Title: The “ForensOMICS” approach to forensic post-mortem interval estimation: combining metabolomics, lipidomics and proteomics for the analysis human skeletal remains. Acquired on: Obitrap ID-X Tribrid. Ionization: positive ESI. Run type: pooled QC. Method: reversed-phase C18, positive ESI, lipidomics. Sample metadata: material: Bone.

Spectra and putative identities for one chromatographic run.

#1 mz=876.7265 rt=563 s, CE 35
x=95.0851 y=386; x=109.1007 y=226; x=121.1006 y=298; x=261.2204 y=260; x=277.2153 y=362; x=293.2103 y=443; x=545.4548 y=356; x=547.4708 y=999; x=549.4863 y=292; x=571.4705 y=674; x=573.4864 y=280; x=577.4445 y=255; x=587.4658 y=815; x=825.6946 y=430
Best ion formula, uncertain: C53H98NO8+.
Assigned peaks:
95.0851 C7H11+
109.1007 C8H13+
121.1006 C9H13+
261.2204 C18H29O+
277.2153 C18H29O2+
293.2103 C18H29O3+
545.4548 C35H61O4+
547.4708 C35H63O4+
549.4863 C35H65O4+
571.4705 C37H63O4+
573.4864 C37H65O4+
577.4445 C35H61O6+
587.4658 C37H63O5+

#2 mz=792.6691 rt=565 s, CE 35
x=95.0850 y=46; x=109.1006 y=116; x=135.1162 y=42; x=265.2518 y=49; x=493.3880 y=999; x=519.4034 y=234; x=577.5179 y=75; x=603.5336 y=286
Best ion formula, uncertain: C48H90NO7+.
Assigned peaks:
95.0850 C7H11+
109.1006 C8H13+
135.1162 C10H15+
265.2518 C18H33O+
493.3880 C30H53O5+
519.4034 C32H55O5+
577.5179 C37H69O4+
603.5336 C39H71O4+

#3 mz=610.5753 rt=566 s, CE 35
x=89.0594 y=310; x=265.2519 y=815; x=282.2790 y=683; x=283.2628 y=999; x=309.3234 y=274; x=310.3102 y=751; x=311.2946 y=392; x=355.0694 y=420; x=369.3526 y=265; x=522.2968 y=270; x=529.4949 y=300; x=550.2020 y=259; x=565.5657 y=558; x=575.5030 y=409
Composition C38H76NO4+; not identified further.
Assigned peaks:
265.2519 C18H33O+
282.2790 C18H36NO+
283.2628 C18H35O2+
310.3102 C20H40NO+
311.2946 C20H39O2+
529.4949 C36H65O2+ (C2H11NO2 lost)

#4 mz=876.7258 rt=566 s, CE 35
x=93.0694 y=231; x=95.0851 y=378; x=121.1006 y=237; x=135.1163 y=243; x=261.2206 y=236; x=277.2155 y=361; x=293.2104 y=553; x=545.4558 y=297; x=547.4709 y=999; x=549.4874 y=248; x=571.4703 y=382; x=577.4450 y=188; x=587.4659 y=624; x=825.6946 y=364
Best ion formula, uncertain: C53H98NO8+.
Assigned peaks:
93.0694 C7H9+
95.0851 C7H11+
121.1006 C9H13+
135.1163 C10H15+
261.2206 C18H29O+
277.2155 C18H29O2+
293.2104 C18H29O3+
545.4558 C35H61O4+
547.4709 C35H63O4+
549.4874 C35H65O4+
571.4703 C37H63O4+
577.4450 C35H61O6+
587.4659 C37H63O5+

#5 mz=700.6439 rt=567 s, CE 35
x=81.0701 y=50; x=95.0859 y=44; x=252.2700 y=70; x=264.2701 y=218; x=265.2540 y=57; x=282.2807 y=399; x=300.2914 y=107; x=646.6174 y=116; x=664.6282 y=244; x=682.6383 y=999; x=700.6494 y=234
Not annotated.

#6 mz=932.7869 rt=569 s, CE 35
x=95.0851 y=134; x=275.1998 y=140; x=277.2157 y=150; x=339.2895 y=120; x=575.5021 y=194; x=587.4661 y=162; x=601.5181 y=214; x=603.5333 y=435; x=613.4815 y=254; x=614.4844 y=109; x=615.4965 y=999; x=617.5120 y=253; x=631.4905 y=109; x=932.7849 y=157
Best ion formula, uncertain: C57H106NO8+.
Assigned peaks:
95.0851 C7H11+
275.1998 C18H27O2+
277.2157 C18H29O2+
339.2895 C21H39O3+
575.5021 C37H67O4+
587.4661 C37H63O5+
601.5181 C39H69O4+
603.5333 C39H71O4+
615.4965 C39H67O5+
617.5120 C39H69O5+
631.4905 C39H67O6+
932.7849 C57H106NO8+ (precursor)

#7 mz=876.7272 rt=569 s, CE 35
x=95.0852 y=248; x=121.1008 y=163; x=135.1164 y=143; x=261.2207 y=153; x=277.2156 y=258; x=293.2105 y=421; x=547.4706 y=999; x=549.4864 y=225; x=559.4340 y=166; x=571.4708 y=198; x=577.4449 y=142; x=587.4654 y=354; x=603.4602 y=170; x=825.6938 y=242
Best ion formula, uncertain: C53H98NO8+.
Assigned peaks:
95.0852 C7H11+
121.1008 C9H13+
135.1164 C10H15+
261.2207 C18H29O+
277.2156 C18H29O2+
293.2105 C18H29O3+
547.4706 C35H63O4+
549.4864 C35H65O4+
559.4340 C35H59O5+
571.4708 C37H63O4+
577.4449 C35H61O6+
587.4654 C37H63O5+
603.4602 C37H63O6+

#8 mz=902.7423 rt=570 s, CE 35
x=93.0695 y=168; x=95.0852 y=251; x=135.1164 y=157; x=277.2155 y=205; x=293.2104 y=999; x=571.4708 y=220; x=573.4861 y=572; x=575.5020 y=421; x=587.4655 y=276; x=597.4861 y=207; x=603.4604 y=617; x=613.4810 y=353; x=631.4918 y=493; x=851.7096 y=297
C55H100NO8+; most likely C55H96O8 as [M+NH4]+. No structure assigned. Likely class: Glycerolipids.
Assigned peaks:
93.0695 C7H9+
95.0852 C7H11+
135.1164 C10H15+
277.2155 C18H29O2+
293.2104 C18H29O3+
571.4708 C37H63O4+
573.4861 C37H65O4+
575.5020 C37H67O4+
587.4655 C37H63O5+
597.4861 C39H65O4+
603.4604 C37H63O6+
613.4810 C39H65O5+
631.4918 C39H67O6+

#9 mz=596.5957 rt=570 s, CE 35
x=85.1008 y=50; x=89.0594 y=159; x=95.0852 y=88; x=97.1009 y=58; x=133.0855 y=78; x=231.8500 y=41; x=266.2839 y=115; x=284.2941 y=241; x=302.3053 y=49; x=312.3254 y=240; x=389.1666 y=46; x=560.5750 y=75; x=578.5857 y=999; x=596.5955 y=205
C38H77NO3, [M+H]+: Cer 38:0;O2 or an isomer (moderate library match). (ceramide).
Assigned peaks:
95.0852 C7H11+
97.1009 C7H13+
266.2839 C18H36N+
284.2941 C18H38NO+
302.3053 C18H40NO2+
312.3254 C20H42NO+
560.5750 C38H74NO+ (2 H2O lost)
578.5857 C38H76NO2+ (H2O lost)
596.5955 C38H78NO3+ (precursor)

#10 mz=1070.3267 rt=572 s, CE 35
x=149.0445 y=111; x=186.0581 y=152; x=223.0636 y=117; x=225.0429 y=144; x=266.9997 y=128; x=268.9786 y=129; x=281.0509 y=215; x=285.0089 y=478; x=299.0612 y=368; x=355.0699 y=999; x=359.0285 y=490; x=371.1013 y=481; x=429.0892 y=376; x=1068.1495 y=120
No confident match or formula.

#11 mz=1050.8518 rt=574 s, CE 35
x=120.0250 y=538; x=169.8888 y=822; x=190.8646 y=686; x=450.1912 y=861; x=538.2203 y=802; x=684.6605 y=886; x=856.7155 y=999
Unassigned.

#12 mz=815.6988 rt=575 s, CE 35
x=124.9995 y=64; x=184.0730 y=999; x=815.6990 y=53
C47H96N2O6P+; most likely C47H95N2O6P as [M+H]+. No structure assigned.
Assigned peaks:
124.9995 C2H6O4P+
184.0730 C5H15NO4P+
815.6990 C47H96N2O6P+ (precursor)

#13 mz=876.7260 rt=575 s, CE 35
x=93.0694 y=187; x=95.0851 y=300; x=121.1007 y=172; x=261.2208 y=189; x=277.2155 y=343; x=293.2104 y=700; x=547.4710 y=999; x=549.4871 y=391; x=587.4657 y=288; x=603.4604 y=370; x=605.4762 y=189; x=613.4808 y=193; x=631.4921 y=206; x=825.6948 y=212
Best ion formula, uncertain: C53H98NO8+.
Assigned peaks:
93.0694 C7H9+
95.0851 C7H11+
121.1007 C9H13+
261.2208 C18H29O+
277.2155 C18H29O2+
293.2104 C18H29O3+
547.4710 C35H63O4+
549.4871 C35H65O4+
587.4657 C37H63O5+
603.4604 C37H63O6+
605.4762 C37H65O6+
631.4921 C39H67O6+

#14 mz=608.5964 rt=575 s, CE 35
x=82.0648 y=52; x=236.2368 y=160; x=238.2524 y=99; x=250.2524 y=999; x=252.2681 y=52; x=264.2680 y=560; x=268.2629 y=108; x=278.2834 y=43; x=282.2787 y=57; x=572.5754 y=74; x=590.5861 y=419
[M+H]+ of Cer 39:1;O2, C39H77NO3 (rule-based lipid annotation).
Assigned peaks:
82.0648 C5H8N+
236.2368 C16H30N+
238.2524 C16H32N+
250.2524 C17H32N+
252.2681 C17H34N+
264.2680 C18H34N+
268.2629 C17H34NO+
278.2834 C19H36N+
282.2787 C18H36NO+
572.5754 C39H74NO+ (2 H2O lost)
590.5861 C39H76NO2+ (H2O lost)

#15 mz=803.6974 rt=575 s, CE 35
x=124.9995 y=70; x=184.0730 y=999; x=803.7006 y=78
Fragments are those of a sphingomyelin. Mass fits SM 41:0;O2, C46H95N2O6P, as [M+H]+.
Assigned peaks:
124.9995 C2H6O4P+
184.0730 C5H15NO4P+
803.7006 C46H96N2O6P+ (precursor)

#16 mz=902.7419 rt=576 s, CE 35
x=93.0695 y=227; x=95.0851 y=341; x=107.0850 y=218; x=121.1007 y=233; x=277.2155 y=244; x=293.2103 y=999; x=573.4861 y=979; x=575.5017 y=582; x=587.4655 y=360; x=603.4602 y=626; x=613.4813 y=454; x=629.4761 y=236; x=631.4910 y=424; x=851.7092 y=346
C55H100NO8+; most likely C55H96O8 as [M+NH4]+. No structure assigned. Likely class: Glycerolipids.
Assigned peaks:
93.0695 C7H9+
95.0851 C7H11+
107.0850 C8H11+
121.1007 C9H13+
277.2155 C18H29O2+
293.2103 C18H29O3+
573.4861 C37H65O4+
575.5017 C37H67O4+
587.4655 C37H63O5+
603.4602 C37H63O6+
613.4813 C39H65O5+
629.4761 C39H65O6+
631.4910 C39H67O6+

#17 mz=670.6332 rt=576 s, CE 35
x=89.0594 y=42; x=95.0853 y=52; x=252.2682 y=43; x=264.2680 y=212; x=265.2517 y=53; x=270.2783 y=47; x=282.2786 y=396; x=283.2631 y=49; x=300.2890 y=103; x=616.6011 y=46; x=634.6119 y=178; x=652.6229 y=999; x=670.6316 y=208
C41H84NO5+; most likely C41H83NO5 as [M+H]+. No structure assigned.
Assigned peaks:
95.0853 C7H11+
252.2682 C17H34N+
264.2680 C18H34N+
265.2517 C18H33O+
270.2783 C17H36NO+
282.2786 C18H36NO+
283.2631 C18H35O2+
300.2890 C18H38NO2+
616.6011 C41H78NO2+ (3 H2O lost)
634.6119 C41H80NO3+ (2 H2O lost)
652.6229 C41H82NO4+ (H2O lost)
670.6316 C41H84NO5+ (precursor)

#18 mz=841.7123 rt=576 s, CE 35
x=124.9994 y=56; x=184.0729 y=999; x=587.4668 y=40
SM 44:2;O2, C49H97N2O6P, [M+H]+; sphingomyelin by its class-specific fragments.
Assigned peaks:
124.9994 C2H6O4P+
184.0729 C5H15NO4P+

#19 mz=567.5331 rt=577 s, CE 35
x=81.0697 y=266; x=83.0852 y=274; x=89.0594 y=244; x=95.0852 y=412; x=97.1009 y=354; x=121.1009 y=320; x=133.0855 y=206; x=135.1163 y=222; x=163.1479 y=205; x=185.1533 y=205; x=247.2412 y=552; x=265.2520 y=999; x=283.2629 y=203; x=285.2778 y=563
Composition C36H71O4+; not identified further.
Assigned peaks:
81.0697 C6H9+
83.0852 C6H11+
95.0852 C7H11+
97.1009 C7H13+
121.1009 C9H13+
135.1163 C10H15+
163.1479 C12H19+
185.1533 C11H21O2+
247.2412 C18H31+
265.2520 C18H33O+
283.2629 C18H35O2+
285.2778 C18H37O2+

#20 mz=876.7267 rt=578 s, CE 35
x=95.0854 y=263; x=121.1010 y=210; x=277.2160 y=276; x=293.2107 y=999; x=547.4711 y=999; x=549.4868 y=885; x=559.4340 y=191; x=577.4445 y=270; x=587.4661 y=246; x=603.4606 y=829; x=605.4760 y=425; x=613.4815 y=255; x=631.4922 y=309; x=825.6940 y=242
Best ion formula, uncertain: C53H98NO8+.
Assigned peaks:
95.0854 C7H11+
121.1010 C9H13+
277.2160 C18H29O2+
293.2107 C18H29O3+
547.4711 C35H63O4+
549.4868 C35H65O4+
559.4340 C35H59O5+
577.4445 C35H61O6+
587.4661 C37H63O5+
603.4606 C37H63O6+
605.4760 C37H65O6+
631.4922 C39H67O6+

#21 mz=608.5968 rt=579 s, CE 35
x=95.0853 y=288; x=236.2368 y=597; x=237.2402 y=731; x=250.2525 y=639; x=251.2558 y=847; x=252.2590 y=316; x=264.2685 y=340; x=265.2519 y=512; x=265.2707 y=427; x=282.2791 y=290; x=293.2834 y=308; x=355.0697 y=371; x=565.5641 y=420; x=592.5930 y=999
Level 3: Cer 39:1;O2 | C39H77NO3 | [M+H]+.
Assigned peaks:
95.0853 C7H11+
236.2368 C16H30N+
250.2525 C17H32N+
264.2685 C18H34N+
265.2519 C18H33O+
282.2791 C18H36NO+
293.2834 C20H37O+

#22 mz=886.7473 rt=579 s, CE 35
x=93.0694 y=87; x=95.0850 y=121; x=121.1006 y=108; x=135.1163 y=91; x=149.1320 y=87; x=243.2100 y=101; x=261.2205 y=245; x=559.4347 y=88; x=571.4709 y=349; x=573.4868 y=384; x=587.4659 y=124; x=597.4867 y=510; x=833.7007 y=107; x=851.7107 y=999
C55H100NO7+; most likely C55H96O7 as [M+NH4]+. No structure assigned. Likely class: Glycerolipids.
Assigned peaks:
93.0694 C7H9+
95.0850 C7H11+
121.1006 C9H13+
135.1163 C10H15+
149.1320 C11H17+
243.2100 C18H27+
261.2205 C18H29O+
559.4347 C35H59O5+
571.4709 C37H63O4+
573.4868 C37H65O4+
587.4659 C37H63O5+
597.4867 C39H65O4+
833.7007 C55H93O5+ (2 H2O + NH3 lost)
851.7107 C55H95O6+ (H2O + NH3 lost)

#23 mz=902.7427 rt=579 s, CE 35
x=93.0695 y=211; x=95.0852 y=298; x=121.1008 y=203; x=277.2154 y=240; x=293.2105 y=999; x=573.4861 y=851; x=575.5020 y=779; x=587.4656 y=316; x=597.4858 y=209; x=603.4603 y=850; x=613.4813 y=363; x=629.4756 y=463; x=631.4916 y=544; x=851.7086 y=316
C55H100NO8+; most likely C55H96O8 as [M+NH4]+. No structure assigned. Likely class: Glycerolipids.
Assigned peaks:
93.0695 C7H9+
95.0852 C7H11+
121.1008 C9H13+
277.2154 C18H29O2+
293.2105 C18H29O3+
573.4861 C37H65O4+
575.5020 C37H67O4+
587.4656 C37H63O5+
597.4858 C39H65O4+
603.4603 C37H63O6+
613.4813 C39H65O5+
629.4756 C39H65O6+
631.4916 C39H67O6+

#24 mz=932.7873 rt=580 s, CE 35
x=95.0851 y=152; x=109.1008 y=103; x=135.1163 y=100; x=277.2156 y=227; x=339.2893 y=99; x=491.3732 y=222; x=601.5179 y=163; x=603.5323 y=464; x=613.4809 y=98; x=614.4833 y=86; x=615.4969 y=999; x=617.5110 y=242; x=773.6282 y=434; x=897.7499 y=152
Best ion formula, uncertain: C57H106NO8+.
Assigned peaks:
95.0851 C7H11+
109.1008 C8H13+
135.1163 C10H15+
277.2156 C18H29O2+
339.2893 C21H39O3+
491.3732 C30H51O5+
601.5179 C39H69O4+
603.5323 C39H71O4+
615.4969 C39H67O5+
617.5110 C39H69O5+
773.6282 C48H85O7+
897.7499 C57H101O7+ (H2O + NH3 lost)

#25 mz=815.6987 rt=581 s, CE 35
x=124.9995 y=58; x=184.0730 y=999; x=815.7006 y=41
C47H96N2O6P+; most likely C47H95N2O6P as [M+H]+. No structure assigned. Likely class: Sphingolipids.
Assigned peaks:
124.9995 C2H6O4P+
184.0730 C5H15NO4P+
815.7006 C47H96N2O6P+ (precursor)

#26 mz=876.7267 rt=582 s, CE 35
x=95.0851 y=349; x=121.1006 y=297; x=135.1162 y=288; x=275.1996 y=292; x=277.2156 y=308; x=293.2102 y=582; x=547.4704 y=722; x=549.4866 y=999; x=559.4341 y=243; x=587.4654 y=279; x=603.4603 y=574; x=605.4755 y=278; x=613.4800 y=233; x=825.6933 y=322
Best ion formula, uncertain: C53H98NO8+.
Assigned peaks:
95.0851 C7H11+
121.1006 C9H13+
135.1162 C10H15+
275.1996 C18H27O2+
277.2156 C18H29O2+
293.2102 C18H29O3+
547.4704 C35H63O4+
549.4866 C35H65O4+
559.4341 C35H59O5+
587.4654 C37H63O5+
603.4603 C37H63O6+
605.4755 C37H65O6+

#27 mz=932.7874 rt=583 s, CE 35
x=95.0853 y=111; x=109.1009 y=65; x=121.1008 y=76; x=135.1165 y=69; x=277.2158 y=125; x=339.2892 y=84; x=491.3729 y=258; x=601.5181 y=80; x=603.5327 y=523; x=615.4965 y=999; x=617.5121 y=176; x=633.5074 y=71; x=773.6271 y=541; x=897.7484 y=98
Best ion formula, uncertain: C57H106NO8+.
Assigned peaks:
95.0853 C7H11+
109.1009 C8H13+
121.1008 C9H13+
135.1165 C10H15+
277.2158 C18H29O2+
339.2892 C21H39O3+
491.3729 C30H51O5+
601.5181 C39H69O4+
603.5327 C39H71O4+
615.4965 C39H67O5+
617.5121 C39H69O5+
633.5074 C39H69O6+
773.6271 C48H85O7+
897.7484 C57H101O7+ (H2O + NH3 lost)

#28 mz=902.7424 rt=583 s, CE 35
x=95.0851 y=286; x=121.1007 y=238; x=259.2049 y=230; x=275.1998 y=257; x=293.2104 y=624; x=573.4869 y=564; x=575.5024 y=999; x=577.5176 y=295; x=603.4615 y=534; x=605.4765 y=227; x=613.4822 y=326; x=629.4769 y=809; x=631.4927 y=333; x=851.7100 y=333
C55H100NO8+; most likely C55H96O8 as [M+NH4]+. No structure assigned. Likely class: Glycerolipids.
Assigned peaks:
95.0851 C7H11+
121.1007 C9H13+
259.2049 C18H27O+
275.1998 C18H27O2+
293.2104 C18H29O3+
573.4869 C37H65O4+
575.5024 C37H67O4+
577.5176 C37H69O4+
603.4615 C37H63O6+
605.4765 C37H65O6+
613.4822 C39H65O5+
629.4769 C39H65O6+
631.4927 C39H67O6+

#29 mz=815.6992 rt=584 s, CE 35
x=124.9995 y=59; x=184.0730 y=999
C47H96N2O6P+; most likely C47H95N2O6P as [M+H]+. No structure assigned. Likely class: Sphingolipids.
Assigned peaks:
124.9995 C2H6O4P+
184.0730 C5H15NO4P+

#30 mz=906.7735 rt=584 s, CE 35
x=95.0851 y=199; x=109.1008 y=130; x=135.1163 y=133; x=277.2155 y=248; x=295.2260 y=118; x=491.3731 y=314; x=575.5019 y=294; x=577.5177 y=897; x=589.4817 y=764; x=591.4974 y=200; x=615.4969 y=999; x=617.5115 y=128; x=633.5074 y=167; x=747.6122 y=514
C55H100O8, [M+NH4]+: TG 52:3;O2 or an isomer (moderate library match). Belongs to triacylglycerol.
Assigned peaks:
135.1163 C10H15+
277.2155 C18H29O2+
295.2260 C18H31O3+
491.3731 C30H51O5+
575.5019 C37H67O4+
577.5177 C37H69O4+
589.4817 C37H65O5+
617.5115 C39H69O5+
747.6122 C46H83O7+
